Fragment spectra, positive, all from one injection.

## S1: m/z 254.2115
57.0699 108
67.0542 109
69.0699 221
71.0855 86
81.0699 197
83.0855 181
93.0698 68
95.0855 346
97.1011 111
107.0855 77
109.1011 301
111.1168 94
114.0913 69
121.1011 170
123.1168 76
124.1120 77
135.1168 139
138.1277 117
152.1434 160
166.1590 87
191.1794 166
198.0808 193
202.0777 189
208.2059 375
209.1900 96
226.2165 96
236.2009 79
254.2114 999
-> Main product ions: 208.2059 C14H26N+, 109.1011 C8H13+, 95.0855 C7H11+, 83.0855 C6H11+, 81.0699 C6H9+, 69.0699 C5H9+. Ion formula C15H28NO2+; adduct and structure open. tR 8.1 min.

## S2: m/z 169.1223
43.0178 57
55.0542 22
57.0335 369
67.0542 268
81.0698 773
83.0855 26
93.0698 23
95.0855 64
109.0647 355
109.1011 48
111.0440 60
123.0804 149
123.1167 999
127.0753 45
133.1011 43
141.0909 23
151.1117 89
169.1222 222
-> Peaks explained: 109.0647 C7H9O+, 81.0698 C6H9+, 67.0542 C5H7+, 57.0335 C3H5O+. C10H17O2+; most likely C10H16O2 as [M+H]+. No structure assigned. tR 8.1 min.
Chance of each structure for C10H16O2 [M+H]+: Chrysanthemic acid, CC(C)=CC1C(C(=O)O)C1(C)C 0.10; CC1COC(=O)C2C(C)CCC12 0.07; none of these 0.83

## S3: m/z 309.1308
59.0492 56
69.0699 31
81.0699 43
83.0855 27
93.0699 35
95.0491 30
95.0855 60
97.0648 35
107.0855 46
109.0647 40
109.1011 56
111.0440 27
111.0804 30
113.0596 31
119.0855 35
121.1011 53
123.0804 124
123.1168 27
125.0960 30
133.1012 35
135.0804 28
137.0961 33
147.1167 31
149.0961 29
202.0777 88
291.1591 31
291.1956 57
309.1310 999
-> Ion formula C14H22NaO6+; adduct and structure open. Another ion of the same compound would help confirm this. tR 8.1 min.

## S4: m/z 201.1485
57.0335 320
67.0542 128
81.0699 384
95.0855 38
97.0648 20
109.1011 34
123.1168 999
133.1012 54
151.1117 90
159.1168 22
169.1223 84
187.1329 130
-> Fragments: 81.0699 C6H9+, 57.0335 C3H5O+. C11H21O3+; most likely C11H20O3 as [M+H]+. No structure assigned. tR 8.2 min.

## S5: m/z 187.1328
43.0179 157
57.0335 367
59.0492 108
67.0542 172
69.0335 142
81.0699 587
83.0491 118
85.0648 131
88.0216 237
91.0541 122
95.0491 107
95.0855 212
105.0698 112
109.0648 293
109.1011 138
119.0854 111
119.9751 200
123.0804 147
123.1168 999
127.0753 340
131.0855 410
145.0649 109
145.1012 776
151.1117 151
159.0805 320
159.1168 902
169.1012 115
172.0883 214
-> Fragment formulas: 127.0753 C7H11O2+, 109.0648 C7H9O+, 95.0855 C7H11+, 81.0699 C6H9+, 67.0542 C5H7+, 57.0335 C3H5O+. C10H19O3+; most likely C10H18O3 as [M+H]+. No structure assigned. tR 8.2 min.

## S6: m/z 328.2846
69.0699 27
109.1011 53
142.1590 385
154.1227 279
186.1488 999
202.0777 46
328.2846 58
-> Best ion formula, uncertain: C19H38NO3+. tR 8.2 min.

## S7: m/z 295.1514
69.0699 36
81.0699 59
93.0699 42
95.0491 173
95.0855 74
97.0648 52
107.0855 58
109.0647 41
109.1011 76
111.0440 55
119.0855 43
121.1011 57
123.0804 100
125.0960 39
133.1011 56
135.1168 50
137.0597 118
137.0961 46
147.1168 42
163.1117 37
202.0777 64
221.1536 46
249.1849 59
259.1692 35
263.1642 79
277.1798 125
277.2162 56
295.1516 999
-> C14H24NaO5+; most likely C14H24O5 as [M+Na]+. No structure assigned. Another ion of the same compound would help confirm this. tR 8.2 min.

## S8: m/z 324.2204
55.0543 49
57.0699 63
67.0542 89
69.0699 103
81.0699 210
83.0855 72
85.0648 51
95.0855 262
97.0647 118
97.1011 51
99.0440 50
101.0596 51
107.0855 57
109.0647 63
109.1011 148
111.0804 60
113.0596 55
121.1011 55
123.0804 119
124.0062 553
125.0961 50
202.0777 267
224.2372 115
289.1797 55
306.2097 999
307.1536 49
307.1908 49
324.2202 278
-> Fragment formulas: 306.2097 C15H32NO3S+, 124.0062 C2H6NO3S+, 95.0855 C7H11+. C15H34NO4S+; most likely C15H33NO4S as [M+H]+. No structure assigned. tR 8.2 min.
Chance of each structure for C15H33NO4S [M+H]+: CCCCCCCCCCCCC(O)C(N)CS(=O)(=O)O (in silico) 0.16; none of these 0.84

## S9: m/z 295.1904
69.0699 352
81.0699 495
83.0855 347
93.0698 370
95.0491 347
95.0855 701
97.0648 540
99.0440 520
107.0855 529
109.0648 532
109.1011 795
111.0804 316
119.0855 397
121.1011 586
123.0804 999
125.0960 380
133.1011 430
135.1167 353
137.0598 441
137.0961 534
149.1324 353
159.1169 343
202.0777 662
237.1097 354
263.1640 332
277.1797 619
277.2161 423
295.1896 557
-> Fragments: 277.1797 C17H25O3+, 109.1011 C8H13+, 95.0855 C7H11+. C17H27O4+; most likely C17H26O4 as [M+H]+. No structure assigned. tR 8.2 min.

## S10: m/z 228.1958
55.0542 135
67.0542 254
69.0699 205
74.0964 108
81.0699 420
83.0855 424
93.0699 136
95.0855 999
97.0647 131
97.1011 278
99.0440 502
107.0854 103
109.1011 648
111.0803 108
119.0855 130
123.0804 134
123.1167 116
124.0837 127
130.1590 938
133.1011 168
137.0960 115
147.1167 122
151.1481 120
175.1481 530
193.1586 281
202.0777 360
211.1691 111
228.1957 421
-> Assigned ions: 130.1590 C8H20N+, 95.0855 C7H11+. Ion formula C13H26NO2+; adduct and structure open. Likely class: Fatty Acyls. tR 8.2 min.

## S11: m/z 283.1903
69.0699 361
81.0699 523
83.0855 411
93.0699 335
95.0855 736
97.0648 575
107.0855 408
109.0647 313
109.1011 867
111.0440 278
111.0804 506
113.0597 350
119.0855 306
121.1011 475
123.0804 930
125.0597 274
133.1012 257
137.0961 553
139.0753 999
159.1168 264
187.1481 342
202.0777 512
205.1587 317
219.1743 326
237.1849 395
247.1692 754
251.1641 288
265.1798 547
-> Peaks explained: 247.1692 C16H23O2+, 139.0753 C8H11O2+, 109.1011 C8H13+, 95.0855 C7H11+. Ion formula C16H27O4+; adduct and structure open. tR 8.3 min.

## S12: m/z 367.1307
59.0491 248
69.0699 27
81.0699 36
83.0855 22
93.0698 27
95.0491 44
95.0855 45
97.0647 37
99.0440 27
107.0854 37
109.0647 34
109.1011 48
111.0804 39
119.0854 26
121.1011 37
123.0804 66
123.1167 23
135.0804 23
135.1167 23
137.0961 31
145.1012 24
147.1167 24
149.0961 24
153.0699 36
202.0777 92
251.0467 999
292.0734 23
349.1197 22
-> Fragments: 251.0467 C12H12O4P+, 109.1011 C8H13+, 95.0855 C7H11+, 59.0491 C3H7O+. C18H24O6P+; most likely C18H23O6P as [M+H]+. No structure assigned. tR 8.4 min.

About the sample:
MS platform: Orbitrap Exploris 120
Preparation in this study: Positive mode LC-MS/MS on an Orbitrap Exploris 120, data-dependent MS2 acquisition.
Sample metadata: material: algal extract mixed with marine dissolved organic matter; method: positive mode, MS2, Orbitrap Exploris 120
Study: DOM Interlab LCMS Study - Lab 19
